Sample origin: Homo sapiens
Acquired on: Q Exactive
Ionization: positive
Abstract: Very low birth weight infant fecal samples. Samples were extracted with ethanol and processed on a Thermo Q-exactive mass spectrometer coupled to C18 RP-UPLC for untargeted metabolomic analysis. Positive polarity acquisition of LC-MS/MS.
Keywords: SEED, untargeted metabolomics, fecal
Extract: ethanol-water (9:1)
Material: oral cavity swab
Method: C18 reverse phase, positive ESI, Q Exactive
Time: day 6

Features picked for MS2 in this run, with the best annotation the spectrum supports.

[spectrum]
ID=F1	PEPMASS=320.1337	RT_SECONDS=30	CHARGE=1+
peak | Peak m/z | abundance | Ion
1 | 69.0339 | 3 | 
2 | 85.0286 | 26 | C4H5O2+
3 | 97.0283 | 7 | C5H5O2+
4 | 99.0440 | 2 | 
5 | 109.0285 | 50 | C6H5O2+
6 | 110.0320 | 3 | 
7 | 125.0234 | 5 | C6H5O3+
8 | 127.0390 | 9 | C6H7O3+
9 | 141.0546 | 100 | C7H9O3+
10 | 142.0582 | 7 | 
11 | 145.0495 | 11 | C6H9O4+
12 | 157.0497 | 10 | C7H9O4+
13 | 161.0188 | 9 | 
14 | 188.0544 | 10 | C7H10NO5+
Likely formula C13H18O8 ([M+NH4]+, ion C13H22NO8+). (p = 0.99).
Ranked candidates for C13H18O8 [M+NH4]+: 26% Methoxybenzenediol + O-Hex, COc1cc(O)ccc1OC1OC(CO)C(O)C(O)C1O; 13% COc1cc(O)cc(OC2OC(CO)C(O)C(O)C2O)c1; 12% Tachioside, COc1cc(OC2OC(CO)C(O)C(O)C2O)ccc1O; 7% COc1ccc(O)c(OC2OC(CO)C(O)C(O)C2O)c1; 6% COc1c(O)cccc1OC1OC(CO)C(O)C(O)C1O; 36% something else

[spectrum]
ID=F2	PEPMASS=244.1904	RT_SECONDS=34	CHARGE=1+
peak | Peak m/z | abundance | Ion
1 | 70.0653 | 7 | C4H8N+
2 | 84.9598 | 12 | 
3 | 85.0648 | 7 | C5H9O+
4 | 87.0442 | 28 | C4H7O2+
5 | 97.0647 | 6 | C6H9O+
6 | 104.0706 | 18 | C4H10NO2+
7 | 109.0648 | 6 | C7H9O+
8 | 112.0869 | 10 | 
9 | 125.0230 | 6 | 
10 | 139.0390 | 8 | 
11 | 143.0342 | 17 | 
12 | 144.1020 | 63 | C7H14NO2+
13 | 195.0287 | 11 | 
14 | 244.1907 | 100 | C13H26NO3+ precursor
Likely formula C13H25NO3 ([M+H]+, ion C13H26NO3+). (p = 0.93)

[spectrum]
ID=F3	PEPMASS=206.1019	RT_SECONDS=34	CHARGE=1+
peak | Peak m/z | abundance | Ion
1 | 81.0701 | 21 | C6H9+
2 | 97.0649 | 6 | C6H9O+
3 | 99.0440 | 6 | C5H7O2+
4 | 113.0599 | 9 | C6H9O2+
5 | 125.0597 | 61 | C7H9O2+
6 | 126.0626 | 5 | 
7 | 129.0546 | 10 | C6H9O3+
8 | 137.0456 | 6 | C4H9O5+
9 | 143.0704 | 9 | C7H11O3+
10 | 153.0548 | 17 | C8H9O3+
11 | 171.0653 | 100 | C8H11O4+
12 | 172.0688 | 10 | 
13 | 189.0427 | 6 | 
14 | 189.0761 | 9 | C8H13O5+
Likely formula C8H12O5 ([M+NH4]+, ion C8H16NO5+). (p = 0.97)

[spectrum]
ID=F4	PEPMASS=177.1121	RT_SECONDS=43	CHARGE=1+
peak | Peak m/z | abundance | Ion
1 | 58.0656 | 9 | 
2 | 97.0648 | 100 | C6H9O+
3 | 98.0682 | 7 | 
4 | 113.0597 | 14 | C6H9O2+
5 | 119.0491 | 22 | 
6 | 123.0803 | 9 | C8H11O+
7 | 125.0025 | 8 | 
8 | 128.9507 | 17 | 
9 | 135.9454 | 8 | 
10 | 141.0546 | 23 | 
11 | 141.0909 | 77 | C8H13O2+
12 | 142.0944 | 8 | 
13 | 146.9613 | 12 | 
14 | 159.0653 | 12 | 
Likely formula C8H16O4 ([M+H]+, ion C8H17O4+). (p = 0.96)

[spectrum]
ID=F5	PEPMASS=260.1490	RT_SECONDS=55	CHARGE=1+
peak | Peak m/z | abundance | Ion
1 | 57.0705 | 20 | C4H9+
2 | 74.0967 | 100 | 
3 | 84.9599 | 19 | 
4 | 95.0492 | 41 | C6H7O+
5 | 99.0441 | 25 | C5H7O2+
6 | 113.0595 | 21 | C6H9O2+
7 | 125.0597 | 20 | C7H9O2+
8 | 137.0594 | 22 | C8H9O2+
9 | 153.0910 | 16 | C9H13O2+
10 | 189.0445 | 17 | 
11 | 215.0585 | 57 | 
12 | 225.1119 | 34 | C12H17O4+
13 | 233.0698 | 51 | 
14 | 237.9088 | 63 | 
Ion formula C12H22NO5+; adduct and structure open. (p = 0.95)

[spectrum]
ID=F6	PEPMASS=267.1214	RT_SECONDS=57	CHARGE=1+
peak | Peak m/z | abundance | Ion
1 | 73.0286 | 12 | C3H5O2+
2 | 84.9599 | 3 | 
3 | 89.0597 | 12 | C4H9O2+
4 | 95.0496 | 2 | C6H7O+
5 | 99.0439 | 3 | C5H7O2+
6 | 109.0650 | 2 | C7H9O+
7 | 133.0857 | 2 | C6H13O3+
8 | 151.0388 | 2 | 
9 | 163.0750 | 2 | C10H11O2+
10 | 203.0231 | 3 | 
11 | 209.0779 | 16 | C9H14NaO4+
12 | 227.0230 | 7 | 
13 | 245.0328 | 8 | 
14 | 267.1224 | 100 | C12H20NaO5+ precursor
Likely formula C12H20O5 ([M+Na]+, ion C12H20NaO5+). (p = 0.91)

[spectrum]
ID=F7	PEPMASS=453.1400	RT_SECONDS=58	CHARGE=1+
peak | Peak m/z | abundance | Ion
1 | 123.0439 | 54 | C7H7O2+
2 | 139.0389 | 100 | C7H7O3+
3 | 140.0681 | 14 | 
4 | 147.0443 | 8 | C9H7O2+
5 | 151.0389 | 5 | C8H7O3+
6 | 165.0544 | 24 | C9H9O3+
7 | 225.1104 | 7 | 
8 | 291.0862 | 32 | C15H15O6+
9 | 411.3435 | 3 | 
Likely formula C21H24O11 ([M+H]+, ion C21H25O11+). (p = 0.97).
Ranked candidates for C21H24O11 [M+H]+: 50% Catechin 7-O-glucopyranoside, OCC1OC(Oc2cc(O)c3c(c2)OC(c2ccc(O)c(O)c2)C(O)C3)C(O)C(O)C1O; 17% Catechin-5-O-glucoside, OCC1OC(Oc2cc(O)cc3c2CC(O)C(c2ccc(O)c(O)c2)O3)C(O)C(O)C1O; 7% Catechin 4'-O-glucopyranoside, OCC1OC(Oc2ccc(C3Oc4cc(O)cc(O)c4CC3O)cc2O)C(O)C(O)C1O; 5% Catechin 3'-glucoside, OCC1OC(Oc2cc(C3Oc4cc(O)cc(O)c4CC3O)ccc2O)C(O)C(O)C1O; 21% something else

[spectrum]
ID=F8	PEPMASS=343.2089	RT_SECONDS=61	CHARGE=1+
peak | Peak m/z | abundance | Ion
1 | 105.0335 | 17 | C7H5O+
2 | 163.0754 | 28 | C10H11O2+
3 | 164.0787 | 3 | 
4 | 183.0992 | 100 | C8H16NaO3+
5 | 184.1026 | 9 | 
Ion formula C16H32NaO6+; adduct and structure open. (p = 0.97)
